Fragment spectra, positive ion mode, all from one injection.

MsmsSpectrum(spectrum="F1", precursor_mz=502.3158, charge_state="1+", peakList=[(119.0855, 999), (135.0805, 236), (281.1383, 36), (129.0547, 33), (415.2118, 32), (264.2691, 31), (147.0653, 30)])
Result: Formula only (level 4): ion C29H44NO6+; adduct uncertain. tR 4.1 min.
Fragment ions: 119.0855 C9H11+; 135.0805 C9H11O+

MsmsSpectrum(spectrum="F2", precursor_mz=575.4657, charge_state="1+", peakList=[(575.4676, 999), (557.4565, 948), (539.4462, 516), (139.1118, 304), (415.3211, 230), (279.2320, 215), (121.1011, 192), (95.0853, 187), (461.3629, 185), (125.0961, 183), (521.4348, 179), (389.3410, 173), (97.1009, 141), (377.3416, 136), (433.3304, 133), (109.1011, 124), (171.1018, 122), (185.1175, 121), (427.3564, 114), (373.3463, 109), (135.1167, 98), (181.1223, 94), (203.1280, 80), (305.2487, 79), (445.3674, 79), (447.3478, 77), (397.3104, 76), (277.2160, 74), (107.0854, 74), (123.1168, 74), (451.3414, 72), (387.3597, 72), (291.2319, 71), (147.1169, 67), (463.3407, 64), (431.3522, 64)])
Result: Best ion formula, uncertain: C36H63O5+. tR 7.4 min.
Fragment ions: 95.0853 C7H11+; 97.1009 C7H13+; 107.0854 C8H11+; 109.1011 C8H13+; 121.1011 C9H13+; 123.1168 C9H15+; 125.0961 C8H13O+; 135.1167 C10H15+; 139.1118 C9H15O+; 147.1169 C11H15+; 171.1018 C9H15O3+; 181.1223 C11H17O2+; 185.1175 C10H17O3+; 203.1280 C10H19O4+; 277.2160 C18H29O2+; 279.2320 C18H31O2+; 291.2319 C19H31O2+; 373.3463 C26H45O+; 377.3416 C25H45O2+; 389.3410 C26H45O2+; 415.3211 C27H43O3+; 427.3564 C29H47O2+; 431.3522 C28H47O3+; 433.3304 C27H45O4+; 445.3674 C29H49O3+; 447.3478 C28H47O4+; 451.3414 C27H47O5+; 461.3629 C29H49O4+; 463.3407 C28H47O5+; 521.4348 C36H57O2+ (3 H2O lost); 539.4462 C36H59O3+ (2 H2O lost); 557.4565 C36H61O4+ (H2O lost); 575.4676 precursor

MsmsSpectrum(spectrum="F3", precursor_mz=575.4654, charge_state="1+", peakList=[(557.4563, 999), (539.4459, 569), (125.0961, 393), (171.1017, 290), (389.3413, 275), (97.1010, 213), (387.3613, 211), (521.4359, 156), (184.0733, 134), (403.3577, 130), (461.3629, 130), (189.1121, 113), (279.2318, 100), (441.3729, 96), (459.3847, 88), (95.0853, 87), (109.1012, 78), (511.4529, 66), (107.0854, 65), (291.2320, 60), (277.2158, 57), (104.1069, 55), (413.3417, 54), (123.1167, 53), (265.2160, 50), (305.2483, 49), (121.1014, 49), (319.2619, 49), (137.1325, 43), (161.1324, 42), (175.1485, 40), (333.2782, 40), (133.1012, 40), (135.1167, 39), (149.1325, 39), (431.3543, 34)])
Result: Ion formula C36H63O5+; adduct and structure open. tR 8.9 min.
Fragment ions: 95.0853 C7H11+; 97.1010 C7H13+; 107.0854 C8H11+; 109.1012 C8H13+; 121.1014 C9H13+; 123.1167 C9H15+; 125.0961 C8H13O+; 137.1325 C10H17+; 161.1324 C12H17+; 171.1017 C9H15O3+; 175.1485 C13H19+; 184.0733 C9H12O4+•; 189.1121 C9H17O4+; 265.2160 C17H29O2+; 277.2158 C18H29O2+; 279.2318 C18H31O2+; 291.2320 C19H31O2+; 305.2483 C20H33O2+; 319.2619 C21H35O2+; 387.3613 C27H47O+; 389.3413 C26H45O2+; 403.3577 C27H47O2+; 413.3417 C28H45O2+; 441.3729 C30H49O2+; 459.3847 C30H51O3+; 461.3629 C29H49O4+; 521.4359 C36H57O2+ (3 H2O lost); 539.4459 C36H59O3+ (2 H2O lost); 557.4563 C36H61O4+ (H2O lost)

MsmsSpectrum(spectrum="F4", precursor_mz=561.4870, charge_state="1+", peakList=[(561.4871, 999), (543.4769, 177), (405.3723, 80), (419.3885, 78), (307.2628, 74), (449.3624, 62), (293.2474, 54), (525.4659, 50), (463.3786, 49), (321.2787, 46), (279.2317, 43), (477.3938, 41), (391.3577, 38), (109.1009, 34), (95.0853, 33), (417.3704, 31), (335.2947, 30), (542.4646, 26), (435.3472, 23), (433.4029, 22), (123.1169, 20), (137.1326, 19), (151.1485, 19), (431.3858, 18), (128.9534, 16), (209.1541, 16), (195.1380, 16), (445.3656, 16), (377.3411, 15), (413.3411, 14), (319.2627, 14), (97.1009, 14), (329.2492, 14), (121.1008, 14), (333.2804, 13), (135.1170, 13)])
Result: Ion formula C36H65O4+; adduct and structure open. Class: Fatty Acyls. tR 12.6 min.
Fragment ions: 95.0853 C7H11+; 97.1009 C7H13+; 109.1009 C8H13+; 121.1008 C9H13+; 123.1169 C9H15+; 135.1170 C10H15+; 137.1326 C10H17+; 151.1485 C11H19+; 195.1380 C12H19O2+; 209.1541 C13H21O2+; 279.2317 C18H31O2+; 293.2474 C19H33O2+; 307.2628 C20H35O2+; 319.2627 C21H35O2+; 321.2787 C21H37O2+; 335.2947 C22H39O2+; 377.3411 C25H45O2+; 391.3577 C26H47O2+; 405.3723 C27H49O2+; 419.3885 C28H51O2+; 433.4029 C29H53O2+; 435.3472 C27H47O4+; 445.3656 C29H49O3+; 449.3624 C28H49O4+; 463.3786 C29H51O4+ (C7H14 lost); 477.3938 C30H53O4+ (C6H12 lost); 525.4659 C36H61O2+ (2 H2O lost); 543.4769 C36H63O3+ (H2O lost); 561.4871 precursor

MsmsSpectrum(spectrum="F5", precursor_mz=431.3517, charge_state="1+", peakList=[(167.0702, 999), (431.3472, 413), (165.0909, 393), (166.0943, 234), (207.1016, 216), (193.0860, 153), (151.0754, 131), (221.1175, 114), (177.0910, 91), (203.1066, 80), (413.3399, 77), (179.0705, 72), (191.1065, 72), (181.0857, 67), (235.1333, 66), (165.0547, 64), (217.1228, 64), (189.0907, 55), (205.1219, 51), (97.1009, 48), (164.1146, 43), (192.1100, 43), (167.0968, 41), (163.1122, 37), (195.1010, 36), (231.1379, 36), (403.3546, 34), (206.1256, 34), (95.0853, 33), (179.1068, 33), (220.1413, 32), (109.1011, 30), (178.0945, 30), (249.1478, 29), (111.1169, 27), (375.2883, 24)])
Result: Best ion formula, uncertain: C28H47O3+. tR 16.0 min.
Fragment ions: 97.1009 C7H13+; 151.0754 C9H11O2+; 165.0547 C9H9O3+; 165.0909 C10H13O2+; 167.0702 C9H11O3+; 177.0910 C11H13O2+; 179.0705 C10H11O3+; 181.0857 C10H13O3+; 189.0907 C12H13O2+; 191.1065 C12H15O2+; 193.0860 C11H13O3+; 203.1066 C13H15O2+; 205.1219 C13H17O2+; 207.1016 C12H15O3+; 217.1228 C14H17O2+; 221.1175 C13H17O3+; 235.1333 C14H19O3+; 413.3399 C28H45O2+ (H2O lost); 431.3472 precursor

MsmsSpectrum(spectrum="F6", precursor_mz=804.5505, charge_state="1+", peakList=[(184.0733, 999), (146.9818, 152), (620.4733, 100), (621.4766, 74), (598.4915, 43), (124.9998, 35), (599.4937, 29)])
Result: Lipid PC 38:7 (C46H78NO8P, [M+H]+); chains and positions are not fixed. tR 16.3 min.
Fragment ions: 184.0733 C5H15NO4P+

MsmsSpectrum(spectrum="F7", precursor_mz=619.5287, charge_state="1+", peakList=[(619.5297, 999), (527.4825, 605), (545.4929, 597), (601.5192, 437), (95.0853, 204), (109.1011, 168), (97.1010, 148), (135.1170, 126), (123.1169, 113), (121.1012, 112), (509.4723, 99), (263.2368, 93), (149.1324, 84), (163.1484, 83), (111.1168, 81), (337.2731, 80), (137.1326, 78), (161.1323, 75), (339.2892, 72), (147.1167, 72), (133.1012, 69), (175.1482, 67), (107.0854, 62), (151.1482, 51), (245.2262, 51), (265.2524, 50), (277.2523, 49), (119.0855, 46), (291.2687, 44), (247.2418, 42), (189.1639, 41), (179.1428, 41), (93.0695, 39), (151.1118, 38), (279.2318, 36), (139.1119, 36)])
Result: Ion formula C39H71O5+; adduct and structure open. tR 22.5 min.
Fragment ions: 93.0695 C7H9+; 95.0853 C7H11+; 97.1010 C7H13+; 107.0854 C8H11+; 109.1011 C8H13+; 111.1168 C8H15+; 119.0855 C9H11+; 121.1012 C9H13+; 123.1169 C9H15+; 133.1012 C10H13+; 135.1170 C10H15+; 137.1326 C10H17+; 139.1119 C9H15O+; 147.1167 C11H15+; 149.1324 C11H17+; 151.1118 C10H15O+; 151.1482 C11H19+; 161.1323 C12H17+; 163.1484 C12H19+; 175.1482 C13H19+; 179.1428 C12H19O+; 189.1639 C14H21+; 245.2262 C18H29+; 247.2418 C18H31+; 263.2368 C18H31O+; 265.2524 C18H33O+; 277.2523 C19H33O+; 279.2318 C18H31O2+; 291.2687 C20H35O+; 337.2731 C21H37O3+; 339.2892 C21H39O3+; 509.4723 C36H61O+; 527.4825 C36H63O2+ (C3H8O3 lost); 545.4929 C36H65O3+ (C3H6O2 lost); 601.5192 C39H69O4+ (H2O lost); 619.5297 precursor

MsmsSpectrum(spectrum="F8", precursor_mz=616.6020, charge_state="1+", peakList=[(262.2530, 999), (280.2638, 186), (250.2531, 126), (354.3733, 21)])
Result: Ion formula C41H78NO2+; adduct and structure open. Class: Fatty Acyls. tR 24.2 min.
Fragment ions: 250.2531 C17H32N+; 262.2530 C18H32N+; 280.2638 C18H34NO+

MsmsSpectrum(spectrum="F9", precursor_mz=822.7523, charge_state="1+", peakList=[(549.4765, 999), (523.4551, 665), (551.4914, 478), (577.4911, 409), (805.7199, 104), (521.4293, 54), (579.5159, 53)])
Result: Ion formula C51H100NO6+; adduct and structure open. Class: Glycerolipids. tR 27.8 min.
Fragment ions: 549.4765 C34H63NO4+•

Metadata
Species: Homo sapiens
MS platform: LTQ Velos ETD
Sample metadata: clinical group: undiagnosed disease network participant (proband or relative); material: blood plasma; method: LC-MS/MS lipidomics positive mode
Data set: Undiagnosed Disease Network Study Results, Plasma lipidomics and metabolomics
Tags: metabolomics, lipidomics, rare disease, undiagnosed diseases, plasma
